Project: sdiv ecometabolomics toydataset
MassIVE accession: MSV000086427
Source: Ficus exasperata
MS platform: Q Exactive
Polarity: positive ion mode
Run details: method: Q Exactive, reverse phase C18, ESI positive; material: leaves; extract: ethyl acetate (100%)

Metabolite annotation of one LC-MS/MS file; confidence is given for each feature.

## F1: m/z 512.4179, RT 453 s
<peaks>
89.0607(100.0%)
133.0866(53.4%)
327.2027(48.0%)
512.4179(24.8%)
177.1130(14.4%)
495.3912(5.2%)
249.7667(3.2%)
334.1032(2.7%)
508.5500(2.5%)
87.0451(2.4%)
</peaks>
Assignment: Ion C26H58NO8+, likely [M+NH4]+ of C26H54O8; structure open. Class: Organooxygen compounds. Confidence 0.96.
Chance of each structure for C26H54O8 [M+NH4]+: Dodecylheptaglycol, CCCCCCCCCCCCOCCOCCOCCOCCOCCOCCOCCO: 30%; CCCCCCCCCCC(C)OCCOCCOCCOCCOCCOCCOCCO (in silico): 5%; none of these: 65%
Peak formulas, by exact mass: 512.4179 C26H58NO8+ precursor; 495.3912 C26H55O8+ loss of NH3; 327.2027 C14H31O8+ loss of C12H27N; 177.1130 C8H17O4+; 133.0866 C6H13O3+; 89.0607 C4H9O2+

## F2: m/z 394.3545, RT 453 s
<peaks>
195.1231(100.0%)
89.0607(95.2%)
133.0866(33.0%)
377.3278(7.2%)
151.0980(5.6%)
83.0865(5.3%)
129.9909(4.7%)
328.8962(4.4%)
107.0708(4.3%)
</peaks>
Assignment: Ion C21H48NO5+, likely [M+NH4]+ of C21H44O5; structure open. Class: Organooxygen compounds. Confidence 0.97.
Chance of each structure for C21H44O5 [M+NH4]+: 2-[2-[2-(2-tridecoxyethoxy)ethoxy]ethoxy]ethanol, CCCCCCCCCCCCCOCCOCCOCCOCCO: 13%; 2-[2-[2-(2-tridecan-7-yloxyethoxy)ethoxy]ethoxy]ethanol, CCCCCCC(CCCCCC)OCCOCCOCCOCCO: 6%; CCCCCCCCCCCC(C)OCCOCCOCCOCCO (in silico): 4%; none of these: 77%
Peak formulas, by exact mass: 377.3278 C21H45O5+ loss of NH3; 195.1231 C8H19O5+ loss of C13H29N; 151.0980 C6H15O4+; 107.0708 C4H11O3+; 83.0865 C6H11+

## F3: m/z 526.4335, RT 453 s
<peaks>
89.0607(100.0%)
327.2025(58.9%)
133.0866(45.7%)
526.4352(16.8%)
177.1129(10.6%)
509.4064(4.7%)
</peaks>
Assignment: Ion C27H60NO8+, likely [M+NH4]+ of C27H56O8; structure open. Class: Organooxygen compounds. Confidence 0.99.
Chance of each structure for C27H56O8 [M+NH4]+: CCCCCCCCCCCCCOCCOCCOCCOCCOCCOCCOCCO: 19%; CCCCCCCCCCCC(C)OCCOCCOCCOCCOCCOCCOCCO (in silico): 10%; none of these: 71%
Peak formulas, by exact mass: 526.4352 C27H60NO8+ precursor; 509.4064 C27H57O8+ loss of NH3; 327.2025 C14H31O8+ loss of C13H29N

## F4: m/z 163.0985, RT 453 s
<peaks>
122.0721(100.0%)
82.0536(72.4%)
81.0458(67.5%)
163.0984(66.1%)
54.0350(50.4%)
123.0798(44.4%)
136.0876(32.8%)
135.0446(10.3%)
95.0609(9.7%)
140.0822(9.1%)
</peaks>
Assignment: Ion formula C8H11N4+; adduct and structure open. Confidence 1.00.
Peak formulas, by exact mass: 163.0984 C8H11N4+ precursor; 136.0876 C7H10N3+ loss of HCN; 122.0721 C6H8N3+ loss of C2H3N; 95.0609 C5H7N2+ loss of C3H4N2; 81.0458 C4H5N2+ loss of C4H6N2; 54.0350 C3H4N+ loss of C5H7N3

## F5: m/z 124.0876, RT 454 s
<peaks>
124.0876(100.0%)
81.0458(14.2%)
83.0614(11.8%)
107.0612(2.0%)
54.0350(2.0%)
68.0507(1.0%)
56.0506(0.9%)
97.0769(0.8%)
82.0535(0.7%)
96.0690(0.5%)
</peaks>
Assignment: Ion formula C6H10N3+; adduct and structure open. Confidence 1.00.
Peak formulas, by exact mass: 124.0876 C6H10N3+ precursor; 107.0612 C6H7N2+ loss of NH3; 97.0769 C5H9N2+ loss of HCN; 83.0614 C4H7N2+ loss of C2H3N; 81.0458 C4H5N2+ loss of C2H5N; 68.0507 C4H6N+ loss of C2H4N2; 56.0506 C3H6N+ loss of C3H4N2; 54.0350 C3H4N+ loss of C3H6N2

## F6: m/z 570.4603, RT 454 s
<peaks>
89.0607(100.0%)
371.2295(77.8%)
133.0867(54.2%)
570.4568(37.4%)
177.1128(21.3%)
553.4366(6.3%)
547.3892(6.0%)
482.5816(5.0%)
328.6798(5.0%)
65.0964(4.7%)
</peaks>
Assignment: Ion C29H64NO9+, likely [M+NH4]+ of C29H60O9; structure open. Class: Organooxygen compounds. Confidence 0.93.
Chance of each structure for C29H60O9 [M+NH4]+: CCCCCCCCCCCC(C)OCCOCCOCCOCCOCCOCCOCCOCCO: 26%; CCCCCCCCCCCCCOCCOCCOCCOCCOCCOCCOCCOCCO: 14%; CCCCCCCCCCC(CC)OCCOCCOCCOCCOCCOCCOCCOCCO (in silico): 4%; CCCCCCC(CCCCCC)OCCOCCOCCOCCOCCOCCOCCOCCO (in silico): 3%; none of these: 53%
Peak formulas, by exact mass: 570.4568 C29H64NO9+ precursor; 553.4366 C29H61O9+ loss of NH3; 371.2295 C16H35O9+ loss of C13H29N; 177.1128 C8H17O4+; 133.0867 C6H13O3+; 89.0607 C4H9O2+

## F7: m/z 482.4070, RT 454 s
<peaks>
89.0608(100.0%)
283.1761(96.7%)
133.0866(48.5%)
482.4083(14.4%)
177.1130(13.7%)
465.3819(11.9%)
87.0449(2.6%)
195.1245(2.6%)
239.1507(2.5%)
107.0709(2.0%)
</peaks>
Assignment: Ion C25H56NO7+, likely [M+NH4]+ of C25H52O7; structure open. Class: Organooxygen compounds. Confidence 0.92.
Chance of each structure for C25H52O7 [M+NH4]+: CCCCCCCCCCCCCOCCOCCOCCOCCOCCOCCO: 28%; CCCCCCCCCCCC(C)OCCOCCOCCOCCOCCOCCO (in silico): 6%; none of these: 66%
Peak formulas, by exact mass: 482.4083 C25H56NO7+ precursor; 465.3819 C25H53O7+ loss of NH3; 283.1761 C12H27O7+ loss of C13H29N

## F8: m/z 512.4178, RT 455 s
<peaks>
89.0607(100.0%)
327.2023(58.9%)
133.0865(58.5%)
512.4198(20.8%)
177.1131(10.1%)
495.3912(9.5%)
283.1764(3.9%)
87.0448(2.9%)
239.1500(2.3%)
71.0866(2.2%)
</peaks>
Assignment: Ion C26H58NO8+, likely [M+NH4]+ of C26H54O8; structure open. Class: Organooxygen compounds. Confidence 0.96.
Chance of each structure for C26H54O8 [M+NH4]+: Dodecylheptaglycol, CCCCCCCCCCCCOCCOCCOCCOCCOCCOCCOCCO: 30%; CCCCCCCCCCC(C)OCCOCCOCCOCCOCCOCCOCCO (in silico): 5%; none of these: 65%
Peak formulas, by exact mass: 512.4198 C26H58NO8+ precursor; 495.3912 C26H55O8+ loss of NH3; 327.2023 C14H31O8+ loss of C12H27N; 177.1131 C8H17O4+; 133.0865 C6H13O3+; 89.0607 C4H9O2+

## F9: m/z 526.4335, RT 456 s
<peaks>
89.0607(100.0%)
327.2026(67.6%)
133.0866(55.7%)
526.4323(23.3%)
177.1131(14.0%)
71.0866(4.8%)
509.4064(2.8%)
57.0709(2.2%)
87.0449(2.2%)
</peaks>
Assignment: Ion C27H60NO8+, likely [M+NH4]+ of C27H56O8; structure open. Class: Organooxygen compounds. Confidence 0.98.
Chance of each structure for C27H56O8 [M+NH4]+: CCCCCCCCCCCCCOCCOCCOCCOCCOCCOCCOCCO: 19%; CCCCCCCCCCCC(C)OCCOCCOCCOCCOCCOCCOCCO (in silico): 10%; none of these: 71%
Peak formulas, by exact mass: 526.4323 C27H60NO8+ precursor; 327.2026 C14H31O8+ loss of C13H29N; 71.0866 C5H11+

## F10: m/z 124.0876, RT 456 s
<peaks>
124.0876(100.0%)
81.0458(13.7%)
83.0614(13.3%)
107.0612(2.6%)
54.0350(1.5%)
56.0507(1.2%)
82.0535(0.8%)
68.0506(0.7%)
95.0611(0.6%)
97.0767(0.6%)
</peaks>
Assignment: Ion formula C6H10N3+; adduct and structure open. Confidence 1.00.
Peak formulas, by exact mass: 124.0876 C6H10N3+ precursor; 107.0612 C6H7N2+ loss of NH3; 97.0767 C5H9N2+ loss of HCN; 95.0611 C5H7N2+ loss of CH3N; 83.0614 C4H7N2+ loss of C2H3N; 81.0458 C4H5N2+ loss of C2H5N; 68.0506 C4H6N+ loss of C2H4N2; 56.0507 C3H6N+ loss of C3H4N2; 54.0350 C3H4N+ loss of C3H6N2

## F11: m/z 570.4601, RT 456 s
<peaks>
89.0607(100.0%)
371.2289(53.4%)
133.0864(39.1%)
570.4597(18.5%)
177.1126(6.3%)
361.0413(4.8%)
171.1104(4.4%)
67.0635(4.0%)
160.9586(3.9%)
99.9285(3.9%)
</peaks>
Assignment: Ion C29H64NO9+, likely [M+NH4]+ of C29H60O9; structure open. Class: Organooxygen compounds. Confidence 0.94.
Chance of each structure for C29H60O9 [M+NH4]+: CCCCCCCCCCCC(C)OCCOCCOCCOCCOCCOCCOCCOCCO: 26%; CCCCCCCCCCCCCOCCOCCOCCOCCOCCOCCOCCOCCO: 14%; CCCCCCCCCCC(CC)OCCOCCOCCOCCOCCOCCOCCOCCO (in silico): 4%; CCCCCCC(CCCCCC)OCCOCCOCCOCCOCCOCCOCCOCCO (in silico): 3%; none of these: 53%
Peak formulas, by exact mass: 570.4597 C29H64NO9+ precursor; 371.2289 C16H35O9+ loss of C13H29N; 177.1126 C8H17O4+; 133.0864 C6H13O3+; 89.0607 C4H9O2+

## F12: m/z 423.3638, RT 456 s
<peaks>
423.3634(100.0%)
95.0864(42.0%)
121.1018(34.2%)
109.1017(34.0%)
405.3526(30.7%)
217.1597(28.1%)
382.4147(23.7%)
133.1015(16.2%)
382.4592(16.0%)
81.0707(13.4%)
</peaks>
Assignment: Tentative composition C30H47O+. Confidence 0.59.
Peak formulas, by exact mass: 423.3634 C30H47O+ precursor; 405.3526 C30H45+ loss of H2O; 217.1597 C15H21O+; 133.1015 C10H13+; 121.1018 C9H13+; 109.1017 C8H13+; 95.0864 C7H11+; 81.0707 C6H9+

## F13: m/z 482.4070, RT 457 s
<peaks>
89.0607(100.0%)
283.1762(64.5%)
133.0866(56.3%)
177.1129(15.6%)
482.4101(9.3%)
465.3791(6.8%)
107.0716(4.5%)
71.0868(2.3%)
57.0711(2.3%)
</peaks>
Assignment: Ion C25H56NO7+, likely [M+NH4]+ of C25H52O7; structure open. Class: Organooxygen compounds. Confidence 0.92.
Chance of each structure for C25H52O7 [M+NH4]+: CCCCCCCCCCCCCOCCOCCOCCOCCOCCOCCO: 28%; CCCCCCCCCCCC(C)OCCOCCOCCOCCOCCOCCO (in silico): 6%; none of these: 66%
Peak formulas, by exact mass: 482.4101 C25H56NO7+ precursor; 465.3791 C25H53O7+ loss of NH3; 283.1762 C12H27O7+ loss of C13H29N; 107.0716 C4H11O3+

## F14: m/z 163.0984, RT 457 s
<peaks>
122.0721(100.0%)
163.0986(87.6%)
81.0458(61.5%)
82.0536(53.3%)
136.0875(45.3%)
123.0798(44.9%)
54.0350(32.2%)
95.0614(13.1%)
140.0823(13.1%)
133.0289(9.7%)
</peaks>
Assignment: Ion formula C8H11N4+; adduct and structure open. Confidence 1.00.
Peak formulas, by exact mass: 163.0986 C8H11N4+ precursor; 136.0875 C7H10N3+ loss of HCN; 122.0721 C6H8N3+ loss of C2H3N; 95.0614 C5H7N2+ loss of C3H4N2; 81.0458 C4H5N2+ loss of C4H6N2; 54.0350 C3H4N+ loss of C5H7N3

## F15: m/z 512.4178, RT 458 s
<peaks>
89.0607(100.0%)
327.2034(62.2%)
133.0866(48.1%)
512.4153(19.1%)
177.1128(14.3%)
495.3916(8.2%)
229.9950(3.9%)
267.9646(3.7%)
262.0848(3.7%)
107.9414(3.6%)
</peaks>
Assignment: Ion C26H58NO8+, likely [M+NH4]+ of C26H54O8; structure open. Class: Organooxygen compounds. Confidence 0.95.
Chance of each structure for C26H54O8 [M+NH4]+: Dodecylheptaglycol, CCCCCCCCCCCCOCCOCCOCCOCCOCCOCCOCCO: 30%; CCCCCCCCCCC(C)OCCOCCOCCOCCOCCOCCOCCO (in silico): 5%; none of these: 65%
Peak formulas, by exact mass: 512.4153 C26H58NO8+ precursor; 495.3916 C26H55O8+ loss of NH3; 327.2034 C14H31O8+ loss of C12H27N; 177.1128 C8H17O4+; 133.0866 C6H13O3+; 89.0607 C4H9O2+

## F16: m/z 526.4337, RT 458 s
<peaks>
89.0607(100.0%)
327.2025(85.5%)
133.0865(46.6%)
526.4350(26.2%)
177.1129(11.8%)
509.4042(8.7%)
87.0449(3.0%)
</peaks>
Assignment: Ion C27H60NO8+, likely [M+NH4]+ of C27H56O8; structure open. Class: Organooxygen compounds. Confidence 0.98.
Chance of each structure for C27H56O8 [M+NH4]+: CCCCCCCCCCCCCOCCOCCOCCOCCOCCOCCOCCO: 19%; CCCCCCCCCCCC(C)OCCOCCOCCOCCOCCOCCOCCO (in silico): 10%; none of these: 71%
Peak formulas, by exact mass: 526.4350 C27H60NO8+ precursor; 509.4042 C27H57O8+ loss of NH3; 327.2025 C14H31O8+ loss of C13H29N

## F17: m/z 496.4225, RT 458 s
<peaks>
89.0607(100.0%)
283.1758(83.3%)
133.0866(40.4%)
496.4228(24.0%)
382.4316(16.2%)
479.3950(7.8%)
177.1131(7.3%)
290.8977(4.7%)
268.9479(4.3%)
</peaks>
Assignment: Ion C26H58NO7+, likely [M+NH4]+ of C26H54O7; structure open. Class: Organooxygen compounds. Confidence 0.90.
Chance of each structure for C26H54O7 [M+NH4]+: 3,6,9,12,15,18-Hexaoxadotriacontan-1-ol, CCCCCCCCCCCCCCOCCOCCOCCOCCOCCOCCO: 30%; CCCCCCCCCCCCC(C)OCCOCCOCCOCCOCCOCCO (in silico): 7%; none of these: 63%
Peak formulas, by exact mass: 496.4228 C26H58NO7+ precursor; 479.3950 C26H55O7+ loss of NH3; 283.1758 C12H27O7+

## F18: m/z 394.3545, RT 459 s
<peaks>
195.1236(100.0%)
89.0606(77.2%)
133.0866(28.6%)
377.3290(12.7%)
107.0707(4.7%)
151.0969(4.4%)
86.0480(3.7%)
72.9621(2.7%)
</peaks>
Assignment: Ion C21H48NO5+, likely [M+NH4]+ of C21H44O5; structure open. Class: Organooxygen compounds. Confidence 0.97.
Chance of each structure for C21H44O5 [M+NH4]+: 2-[2-[2-(2-tridecoxyethoxy)ethoxy]ethoxy]ethanol, CCCCCCCCCCCCCOCCOCCOCCOCCO: 13%; 2-[2-[2-(2-tridecan-7-yloxyethoxy)ethoxy]ethoxy]ethanol, CCCCCCC(CCCCCC)OCCOCCOCCOCCO: 6%; CCCCCCCCCCCC(C)OCCOCCOCCOCCO (in silico): 4%; none of these: 77%
Peak formulas, by exact mass: 377.3290 C21H45O5+ loss of NH3; 195.1236 C8H19O5+ loss of C13H29N; 151.0969 C6H15O4+; 107.0707 C4H11O3+

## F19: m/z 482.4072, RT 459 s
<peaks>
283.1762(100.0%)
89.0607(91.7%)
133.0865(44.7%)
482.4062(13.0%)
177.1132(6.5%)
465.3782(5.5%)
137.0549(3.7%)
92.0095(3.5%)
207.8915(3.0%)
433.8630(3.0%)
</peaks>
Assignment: Ion C25H56NO7+, likely [M+NH4]+ of C25H52O7; structure open. Class: Organooxygen compounds. Confidence 0.92.
Chance of each structure for C25H52O7 [M+NH4]+: CCCCCCCCCCCCCOCCOCCOCCOCCOCCOCCO: 28%; CCCCCCCCCCCC(C)OCCOCCOCCOCCOCCOCCO (in silico): 6%; none of these: 66%
Peak formulas, by exact mass: 482.4062 C25H56NO7+ precursor; 465.3782 C25H53O7+ loss of NH3; 283.1762 C12H27O7+ loss of C13H29N

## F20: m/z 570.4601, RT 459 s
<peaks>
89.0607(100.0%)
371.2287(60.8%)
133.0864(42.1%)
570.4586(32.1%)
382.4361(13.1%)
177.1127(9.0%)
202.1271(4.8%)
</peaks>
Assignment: Ion C29H64NO9+, likely [M+NH4]+ of C29H60O9; structure open. Class: Organooxygen compounds. Confidence 0.94.
Chance of each structure for C29H60O9 [M+NH4]+: CCCCCCCCCCCC(C)OCCOCCOCCOCCOCCOCCOCCOCCO: 26%; CCCCCCCCCCCCCOCCOCCOCCOCCOCCOCCOCCOCCO: 14%; CCCCCCCCCCC(CC)OCCOCCOCCOCCOCCOCCOCCOCCO (in silico): 4%; CCCCCCC(CCCCCC)OCCOCCOCCOCCOCCOCCOCCOCCO (in silico): 3%; none of these: 53%
Peak formulas, by exact mass: 570.4586 C29H64NO9+ precursor; 371.2287 C16H35O9+ loss of C13H29N; 177.1127 C8H17O4+; 133.0864 C6H13O3+; 89.0607 C4H9O2+

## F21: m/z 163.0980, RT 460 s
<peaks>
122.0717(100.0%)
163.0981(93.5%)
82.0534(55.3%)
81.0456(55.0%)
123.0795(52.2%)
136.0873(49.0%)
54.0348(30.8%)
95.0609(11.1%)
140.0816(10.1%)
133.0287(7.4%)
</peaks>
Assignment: Ion formula C8H11N4+; adduct and structure open. Confidence 1.00.
Peak formulas, by exact mass: 163.0981 C8H11N4+ precursor; 136.0873 C7H10N3+ loss of HCN; 122.0717 C6H8N3+ loss of C2H3N; 95.0609 C5H7N2+ loss of C3H4N2; 81.0456 C4H5N2+ loss of C4H6N2; 54.0348 C3H4N+ loss of C5H7N3

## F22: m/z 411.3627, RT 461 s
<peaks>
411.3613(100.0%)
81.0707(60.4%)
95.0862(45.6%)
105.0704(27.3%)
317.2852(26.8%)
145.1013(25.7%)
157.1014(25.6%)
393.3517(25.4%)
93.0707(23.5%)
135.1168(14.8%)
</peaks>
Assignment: Ion formula C29H47O+; adduct and structure open. Class: Steroids and steroid derivatives. Confidence 0.98.
Peak formulas, by exact mass: 411.3613 C29H47O+ precursor; 393.3517 C29H45+ loss of H2O; 317.2852 C22H37O+ loss of C7H10; 157.1014 C12H13+; 145.1013 C11H13+; 135.1168 C10H15+; 105.0704 C8H9+; 95.0862 C7H11+; 93.0707 C7H9+; 81.0707 C6H9+

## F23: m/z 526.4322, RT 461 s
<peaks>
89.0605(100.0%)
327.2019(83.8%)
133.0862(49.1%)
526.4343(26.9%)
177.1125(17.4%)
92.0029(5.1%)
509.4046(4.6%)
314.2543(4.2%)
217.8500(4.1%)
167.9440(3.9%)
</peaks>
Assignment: Ion C27H60NO8+, likely [M+NH4]+ of C27H56O8; structure open. Class: Organooxygen compounds. Confidence 0.97.
Chance of each structure for C27H56O8 [M+NH4]+: CCCCCCCCCCCCCOCCOCCOCCOCCOCCOCCOCCO: 19%; CCCCCCCCCCCC(C)OCCOCCOCCOCCOCCOCCOCCO (in silico): 10%; none of these: 71%
Peak formulas, by exact mass: 526.4343 C27H60NO8+ precursor; 509.4046 C27H57O8+ loss of NH3; 327.2019 C14H31O8+ loss of C13H29N

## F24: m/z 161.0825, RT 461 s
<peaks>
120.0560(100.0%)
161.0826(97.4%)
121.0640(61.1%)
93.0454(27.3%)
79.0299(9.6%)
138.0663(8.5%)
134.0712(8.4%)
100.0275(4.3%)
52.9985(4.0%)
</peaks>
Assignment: Ion formula C8H9N4+; adduct and structure open. Confidence 1.00.
Peak formulas, by exact mass: 161.0826 C8H9N4+ precursor; 134.0712 C7H8N3+ loss of HCN; 120.0560 C6H6N3+ loss of C2H3N; 93.0454 C5H5N2+ loss of C3H4N2; 79.0299 C4H3N2+ loss of C4H6N2

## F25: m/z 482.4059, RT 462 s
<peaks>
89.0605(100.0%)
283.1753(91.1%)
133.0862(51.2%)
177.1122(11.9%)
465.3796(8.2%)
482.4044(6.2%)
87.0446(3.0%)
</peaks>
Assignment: Ion C25H56NO7+, likely [M+NH4]+ of C25H52O7; structure open. Class: Organooxygen compounds. Confidence 0.92.
Chance of each structure for C25H52O7 [M+NH4]+: CCCCCCCCCCCCCOCCOCCOCCOCCOCCOCCO: 28%; CCCCCCCCCCCC(C)OCCOCCOCCOCCOCCOCCO (in silico): 6%; none of these: 66%
Peak formulas, by exact mass: 482.4044 C25H56NO7+ precursor; 465.3796 C25H53O7+ loss of NH3; 283.1753 C12H27O7+ loss of C13H29N

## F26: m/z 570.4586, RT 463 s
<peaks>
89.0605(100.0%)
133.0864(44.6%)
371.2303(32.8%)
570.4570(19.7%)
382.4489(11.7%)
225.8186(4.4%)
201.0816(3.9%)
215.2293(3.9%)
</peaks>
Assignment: Ion C29H64NO9+, likely [M+NH4]+ of C29H60O9; structure open. Class: Organooxygen compounds. Confidence 0.93.
Chance of each structure for C29H60O9 [M+NH4]+: CCCCCCCCCCCC(C)OCCOCCOCCOCCOCCOCCOCCOCCO: 26%; CCCCCCCCCCCCCOCCOCCOCCOCCOCCOCCOCCOCCO: 14%; CCCCCCCCCCC(CC)OCCOCCOCCOCCOCCOCCOCCOCCO (in silico): 4%; CCCCCCC(CCCCCC)OCCOCCOCCOCCOCCOCCOCCOCCO (in silico): 3%; none of these: 53%
Peak formulas, by exact mass: 570.4570 C29H64NO9+ precursor; 371.2303 C16H35O9+ loss of C13H29N; 133.0864 C6H13O3+; 89.0605 C4H9O2+

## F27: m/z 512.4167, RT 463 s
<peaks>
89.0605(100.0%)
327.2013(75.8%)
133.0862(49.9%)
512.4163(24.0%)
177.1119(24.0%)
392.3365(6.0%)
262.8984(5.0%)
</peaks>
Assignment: Ion C26H58NO8+, likely [M+NH4]+ of C26H54O8; structure open. Class: Organooxygen compounds. Confidence 0.96.
Chance of each structure for C26H54O8 [M+NH4]+: Dodecylheptaglycol, CCCCCCCCCCCCOCCOCCOCCOCCOCCOCCOCCO: 30%; CCCCCCCCCCC(C)OCCOCCOCCOCCOCCOCCOCCO (in silico): 5%; none of these: 65%
Peak formulas, by exact mass: 512.4163 C26H58NO8+ precursor; 392.3365 C21H46NO5+ loss of C5H12O3; 327.2013 C14H31O8+ loss of C12H27N; 177.1119 C8H17O4+; 133.0862 C6H13O3+; 89.0605 C4H9O2+

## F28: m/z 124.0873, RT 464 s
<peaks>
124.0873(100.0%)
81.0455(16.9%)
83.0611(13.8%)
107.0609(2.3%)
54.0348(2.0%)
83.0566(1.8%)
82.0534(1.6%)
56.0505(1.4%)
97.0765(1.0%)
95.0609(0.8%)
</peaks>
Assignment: Ion formula C6H10N3+; adduct and structure open. Confidence 1.00.
Peak formulas, by exact mass: 124.0873 C6H10N3+ precursor; 107.0609 C6H7N2+ loss of NH3; 97.0765 C5H9N2+ loss of HCN; 95.0609 C5H7N2+ loss of CH3N; 83.0611 C4H7N2+ loss of C2H3N; 81.0455 C4H5N2+ loss of C2H5N; 56.0505 C3H6N+ loss of C3H4N2; 54.0348 C3H4N+ loss of C3H6N2

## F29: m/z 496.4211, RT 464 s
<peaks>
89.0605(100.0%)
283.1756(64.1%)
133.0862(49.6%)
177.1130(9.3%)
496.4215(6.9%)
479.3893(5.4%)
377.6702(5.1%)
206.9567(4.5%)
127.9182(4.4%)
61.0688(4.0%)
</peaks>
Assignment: Ion C26H58NO7+, likely [M+NH4]+ of C26H54O7; structure open. Class: Organooxygen compounds. Confidence 0.91.
Chance of each structure for C26H54O7 [M+NH4]+: 3,6,9,12,15,18-Hexaoxadotriacontan-1-ol, CCCCCCCCCCCCCCOCCOCCOCCOCCOCCOCCO: 30%; CCCCCCCCCCCCC(C)OCCOCCOCCOCCOCCOCCO (in silico): 7%; none of these: 63%
Peak formulas, by exact mass: 496.4215 C26H58NO7+ precursor; 283.1756 C12H27O7+

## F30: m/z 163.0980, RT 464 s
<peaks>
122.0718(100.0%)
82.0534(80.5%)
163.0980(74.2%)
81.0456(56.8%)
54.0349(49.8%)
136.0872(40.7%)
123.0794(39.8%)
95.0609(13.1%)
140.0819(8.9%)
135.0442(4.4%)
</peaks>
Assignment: Ion formula C8H11N4+; adduct and structure open. Confidence 1.00.
Peak formulas, by exact mass: 163.0980 C8H11N4+ precursor; 136.0872 C7H10N3+ loss of HCN; 122.0718 C6H8N3+ loss of C2H3N; 95.0609 C5H7N2+ loss of C3H4N2; 81.0456 C4H5N2+ loss of C4H6N2; 54.0349 C3H4N+ loss of C5H7N3

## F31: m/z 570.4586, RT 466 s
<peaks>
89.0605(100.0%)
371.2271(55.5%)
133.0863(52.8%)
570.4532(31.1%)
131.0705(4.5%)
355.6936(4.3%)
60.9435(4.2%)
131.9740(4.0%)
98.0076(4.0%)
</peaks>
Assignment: Ion C29H64NO9+, likely [M+NH4]+ of C29H60O9; structure open. Class: Organooxygen compounds. Confidence 0.93.
Chance of each structure for C29H60O9 [M+NH4]+: CCCCCCCCCCCC(C)OCCOCCOCCOCCOCCOCCOCCOCCO: 26%; CCCCCCCCCCCCCOCCOCCOCCOCCOCCOCCOCCOCCO: 14%; CCCCCCCCCCC(CC)OCCOCCOCCOCCOCCOCCOCCOCCO (in silico): 4%; CCCCCCC(CCCCCC)OCCOCCOCCOCCOCCOCCOCCOCCO (in silico): 3%; none of these: 53%
Peak formulas, by exact mass: 570.4532 C29H64NO9+ precursor; 371.2271 C16H35O9+ loss of C13H29N; 133.0863 C6H13O3+; 131.0705 C6H11O3+; 89.0605 C4H9O2+

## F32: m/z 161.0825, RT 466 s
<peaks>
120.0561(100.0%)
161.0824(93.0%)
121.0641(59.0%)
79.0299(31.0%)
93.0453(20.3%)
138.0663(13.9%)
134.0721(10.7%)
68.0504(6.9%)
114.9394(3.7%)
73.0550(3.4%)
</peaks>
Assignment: Ion formula C8H9N4+; adduct and structure open. Confidence 1.00.
Peak formulas, by exact mass: 161.0824 C8H9N4+ precursor; 134.0721 C7H8N3+ loss of HCN; 120.0561 C6H6N3+ loss of C2H3N; 93.0453 C5H5N2+ loss of C3H4N2; 79.0299 C4H3N2+ loss of C4H6N2; 68.0504 C4H6N+ loss of C4H3N3

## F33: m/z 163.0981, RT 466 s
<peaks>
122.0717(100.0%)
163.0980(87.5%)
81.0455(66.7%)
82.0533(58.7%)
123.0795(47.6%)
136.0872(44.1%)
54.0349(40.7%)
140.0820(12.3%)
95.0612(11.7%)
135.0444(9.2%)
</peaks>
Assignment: Ion formula C8H11N4+; adduct and structure open. Confidence 1.00.
Peak formulas, by exact mass: 163.0980 C8H11N4+ precursor; 136.0872 C7H10N3+ loss of HCN; 122.0717 C6H8N3+ loss of C2H3N; 95.0612 C5H7N2+ loss of C3H4N2; 81.0455 C4H5N2+ loss of C4H6N2; 54.0349 C3H4N+ loss of C5H7N3

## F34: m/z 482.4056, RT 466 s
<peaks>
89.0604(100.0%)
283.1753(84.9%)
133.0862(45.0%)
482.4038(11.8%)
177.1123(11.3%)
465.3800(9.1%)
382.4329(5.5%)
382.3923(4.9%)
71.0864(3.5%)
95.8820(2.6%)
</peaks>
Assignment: Ion C25H56NO7+, likely [M+NH4]+ of C25H52O7; structure open. Class: Organooxygen compounds. Confidence 0.92.
Chance of each structure for C25H52O7 [M+NH4]+: CCCCCCCCCCCCCOCCOCCOCCOCCOCCOCCO: 28%; CCCCCCCCCCCC(C)OCCOCCOCCOCCOCCOCCO (in silico): 6%; none of these: 66%
Peak formulas, by exact mass: 482.4038 C25H56NO7+ precursor; 465.3800 C25H53O7+ loss of NH3; 283.1753 C12H27O7+ loss of C13H29N

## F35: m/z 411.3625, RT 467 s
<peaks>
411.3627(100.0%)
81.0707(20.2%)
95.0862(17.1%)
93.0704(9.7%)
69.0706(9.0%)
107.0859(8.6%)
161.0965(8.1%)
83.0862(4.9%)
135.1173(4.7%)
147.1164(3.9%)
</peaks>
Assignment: Ion formula C29H47O+; adduct and structure open. Confidence 0.99.
Peak formulas, by exact mass: 411.3627 C29H47O+ precursor; 161.0965 C11H13O+; 147.1164 C11H15+; 135.1173 C10H15+; 107.0859 C8H11+; 95.0862 C7H11+; 93.0704 C7H9+; 83.0862 C6H11+; 81.0707 C6H9+; 69.0706 C5H9+

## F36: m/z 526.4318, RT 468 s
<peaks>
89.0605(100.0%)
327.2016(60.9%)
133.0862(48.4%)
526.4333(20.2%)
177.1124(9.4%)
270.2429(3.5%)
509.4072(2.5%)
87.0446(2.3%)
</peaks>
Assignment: Ion C27H60NO8+, likely [M+NH4]+ of C27H56O8; structure open. Class: Organooxygen compounds. Confidence 0.98.
Chance of each structure for C27H56O8 [M+NH4]+: CCCCCCCCCCCCCOCCOCCOCCOCCOCCOCCOCCO: 19%; CCCCCCCCCCCC(C)OCCOCCOCCOCCOCCOCCOCCO (in silico): 10%; none of these: 71%
Peak formulas, by exact mass: 526.4333 C27H60NO8+ precursor; 327.2016 C14H31O8+ loss of C13H29N

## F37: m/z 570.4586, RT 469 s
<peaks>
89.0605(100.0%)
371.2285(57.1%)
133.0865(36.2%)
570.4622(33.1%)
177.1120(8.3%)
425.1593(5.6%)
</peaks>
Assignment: Ion C29H64NO9+, likely [M+NH4]+ of C29H60O9; structure open. Class: Organooxygen compounds. Confidence 0.95.
Chance of each structure for C29H60O9 [M+NH4]+: CCCCCCCCCCCC(C)OCCOCCOCCOCCOCCOCCOCCOCCO: 26%; CCCCCCCCCCCCCOCCOCCOCCOCCOCCOCCOCCOCCO: 14%; CCCCCCCCCCC(CC)OCCOCCOCCOCCOCCOCCOCCOCCO (in silico): 4%; CCCCCCC(CCCCCC)OCCOCCOCCOCCOCCOCCOCCOCCO (in silico): 3%; none of these: 53%
Peak formulas, by exact mass: 570.4622 C29H64NO9+ precursor; 371.2285 C16H35O9+ loss of C13H29N; 177.1120 C8H17O4+; 133.0865 C6H13O3+; 89.0605 C4H9O2+

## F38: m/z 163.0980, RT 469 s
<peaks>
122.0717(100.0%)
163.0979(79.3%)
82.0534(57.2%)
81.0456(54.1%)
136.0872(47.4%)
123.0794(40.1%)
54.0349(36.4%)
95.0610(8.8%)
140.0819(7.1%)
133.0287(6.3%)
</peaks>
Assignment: Ion formula C8H11N4+; adduct and structure open. Confidence 1.00.
Peak formulas, by exact mass: 163.0979 C8H11N4+ precursor; 136.0872 C7H10N3+ loss of HCN; 122.0717 C6H8N3+ loss of C2H3N; 95.0610 C5H7N2+ loss of C3H4N2; 81.0456 C4H5N2+ loss of C4H6N2; 54.0349 C3H4N+ loss of C5H7N3
